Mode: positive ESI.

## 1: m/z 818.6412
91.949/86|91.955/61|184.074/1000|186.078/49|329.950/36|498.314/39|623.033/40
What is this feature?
Ion formula C47H90NNaO6P+; adduct and structure open. Another ion of the same compound would help confirm this. (p = 0.98). tR 14.0 min. CE 27.5.

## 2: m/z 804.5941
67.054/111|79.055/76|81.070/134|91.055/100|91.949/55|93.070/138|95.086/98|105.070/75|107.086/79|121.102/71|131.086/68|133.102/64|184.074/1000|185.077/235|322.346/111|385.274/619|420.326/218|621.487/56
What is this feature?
Ion formula C47H83NO7P+; adduct and structure open. (p = 1.00). tR 14.2 min. CE 27.5.
Assigned peaks: 67.054 C5H7+; 79.055 C6H7+; 81.070 C6H9+; 91.055 C7H7+; 93.070 C7H9+; 95.086 C7H11+; 105.070 C8H9+; 107.086 C8H11+; 121.102 C9H13+; 131.086 C10H11+; 133.102 C10H13+; 184.074 C5H15NO4P+; 322.346 C22H44N+

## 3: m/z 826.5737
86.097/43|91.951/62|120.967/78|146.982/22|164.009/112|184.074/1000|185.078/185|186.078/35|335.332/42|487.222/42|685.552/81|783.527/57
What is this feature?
Ion formula C47H82NNaO7P+; adduct and structure open. Another ion of the same compound would help confirm this. (p = 0.94). tR 14.2 min. CE 27.5.
Assigned peaks: 86.097 C5H12N+; 164.009 C2H8NNaO4P+; 335.332 C23H43O+; 487.222 C25H37NaO6P+; 783.527 C45H77NaO7P+ (C2H5N lost)

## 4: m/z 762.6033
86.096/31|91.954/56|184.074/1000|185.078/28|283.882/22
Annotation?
[M+H]+ of PC 34:0, C42H84NO8P (rule-based lipid annotation). tR 14.2 min. CE 27.5.
Assigned peaks: 184.074 C5H15NO4P+

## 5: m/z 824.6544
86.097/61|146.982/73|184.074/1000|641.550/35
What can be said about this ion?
Lipid PC O-40:4 (C48H90NO7P, [M+H]+); chains and positions are not fixed. (p = 0.93). tR 14.2 min. CE 27.5.
Assigned peaks: 86.097 C5H12N+; 184.074 C5H15NO4P+

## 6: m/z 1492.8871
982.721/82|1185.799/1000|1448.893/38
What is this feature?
No annotation. tR 13.9 min. CE 27.5.

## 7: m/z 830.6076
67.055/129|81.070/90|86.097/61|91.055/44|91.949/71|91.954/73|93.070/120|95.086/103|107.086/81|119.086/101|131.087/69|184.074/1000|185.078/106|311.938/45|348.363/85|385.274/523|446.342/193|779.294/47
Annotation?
Ion formula C49H85NO7P+; adduct and structure open. (p = 0.99). tR 14.1 min. CE 27.5.
Assigned peaks: 67.055 C5H7+; 81.070 C6H9+; 86.097 C5H12N+; 91.055 C7H7+; 93.070 C7H9+; 95.086 C7H11+; 107.086 C8H11+; 119.086 C9H11+; 131.087 C10H11+; 184.074 C5H15NO4P+; 348.363 C24H46N+

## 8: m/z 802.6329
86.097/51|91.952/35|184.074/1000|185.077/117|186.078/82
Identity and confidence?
Level 3: PC 37:1 | C45H88NO8P | [M+H]+. tR 13.9 min. CE 27.5.
Assigned peaks: 86.097 C5H12N+; 184.074 C5H15NO4P+

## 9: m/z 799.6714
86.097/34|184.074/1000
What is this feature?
[M+H]+ of SM 41:2;O2, C46H91N2O6P (rule-based lipid annotation). tR 14.2 min. CE 27.5.
Assigned peaks: 184.074 C5H15NO4P+

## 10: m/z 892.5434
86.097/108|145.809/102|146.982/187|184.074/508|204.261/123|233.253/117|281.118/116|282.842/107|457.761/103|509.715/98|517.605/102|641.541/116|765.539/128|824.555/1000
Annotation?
Not annotated. tR 14.1 min. CE 27.5.

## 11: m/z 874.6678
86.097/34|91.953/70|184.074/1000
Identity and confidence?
[M+H]+ of PC O-44:7, C52H92NO7P (rule-based lipid annotation). tR 14.0 min. CE 27.5.
Assigned peaks: 184.074 C5H15NO4P+

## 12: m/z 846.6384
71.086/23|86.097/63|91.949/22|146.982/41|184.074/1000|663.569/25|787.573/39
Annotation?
Ion C50H89NO7P+, likely [M+H]+ of C50H88NO7P; structure open. (p = 0.98). tR 14.1 min. CE 27.5.
Assigned peaks: 86.097 C5H12N+; 184.074 C5H15NO4P+

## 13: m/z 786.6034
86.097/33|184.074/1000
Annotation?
Fragments are those of a phosphatidylcholine. Mass fits PC 36:2, C44H84NO8P, as [M+H]+. tR 14.2 min. CE 27.5.
Assigned peaks: 184.074 C5H15NO4P+

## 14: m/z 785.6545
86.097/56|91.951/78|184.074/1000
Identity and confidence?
[M+H]+ of SM 40:2;O2, C45H89N2O6P (rule-based lipid annotation). tR 13.9 min. CE 27.5.
Assigned peaks: 86.097 C5H12N+; 184.074 C5H15NO4P+

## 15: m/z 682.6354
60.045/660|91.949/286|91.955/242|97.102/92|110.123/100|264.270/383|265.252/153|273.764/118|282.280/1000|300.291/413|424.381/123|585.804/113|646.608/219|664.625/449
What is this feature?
Ion C42H84NO5+, likely [M+H]+ of C42H83NO5; structure open. (p = 0.97). tR 14.0 min. CE 27.5.
Assigned peaks: 60.045 C2H6NO+; 97.102 C7H13+; 264.270 C18H34N+; 265.252 C18H33O+; 282.280 C18H36NO+; 300.291 C18H38NO2+; 424.381 C26H50NO3+; 664.625 C42H82NO4+ (H2O lost)

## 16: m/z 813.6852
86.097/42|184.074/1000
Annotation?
Fragments are those of a sphingomyelin. Mass fits SM 42:2;O2, C47H93N2O6P, as [M+H]+. Sum composition; the individual chains are not resolved. tR 14.0 min. CE 27.5.
Assigned peaks: 86.097 C5H12N+; 184.074 C5H15NO4P+

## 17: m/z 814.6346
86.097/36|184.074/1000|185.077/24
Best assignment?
[M+H]+ of PC 38:2, C46H88NO8P (rule-based lipid annotation). tR 14.2 min. CE 27.5.
Assigned peaks: 184.074 C5H15NO4P+

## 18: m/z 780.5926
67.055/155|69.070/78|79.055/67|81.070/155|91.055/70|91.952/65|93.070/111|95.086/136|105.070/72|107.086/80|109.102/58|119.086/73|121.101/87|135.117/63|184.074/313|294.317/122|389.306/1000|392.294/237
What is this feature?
Ion formula C45H83NO7P+; adduct and structure open. (p = 1.00). tR 14.1 min. CE 27.5.
Assigned peaks: 67.055 C5H7+; 69.070 C5H9+; 79.055 C6H7+; 81.070 C6H9+; 91.055 C7H7+; 93.070 C7H9+; 95.086 C7H11+; 105.070 C8H9+; 107.086 C8H11+; 109.102 C8H13+; 119.086 C9H11+; 121.101 C9H13+; 135.117 C10H15+; 184.074 C5H15NO4P+; 294.317 C20H40N+; 389.306 C25H41O3+

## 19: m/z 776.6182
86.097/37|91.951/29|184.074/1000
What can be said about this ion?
phosphatidylcholine; PC 35:0; C43H86NO8P; [M+H]+. tR 14.0 min. CE 27.5.
Assigned peaks: 184.074 C5H15NO4P+

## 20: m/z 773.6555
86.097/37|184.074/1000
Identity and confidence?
Ion C44H90N2O6P+, likely [M+H]+ of C44H89N2O6P; structure open. Likely class: Sphingolipids. (p = 0.99). tR 14.1 min. CE 27.5.
Assigned peaks: 184.074 C5H15NO4P+

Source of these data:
Organism or sample type: Mus musculus
Mass spectrometer: Thermo Q Exactive Orbitrap
Treatment: dimethyl fumarate
Material: blood plasma
Medium: control diet
Run details: diet: ctrl; sample source: Plasma; chromatography: Reversed phase; Thermo Acclaim C30 (150 x 2.1mm,3um)
Study: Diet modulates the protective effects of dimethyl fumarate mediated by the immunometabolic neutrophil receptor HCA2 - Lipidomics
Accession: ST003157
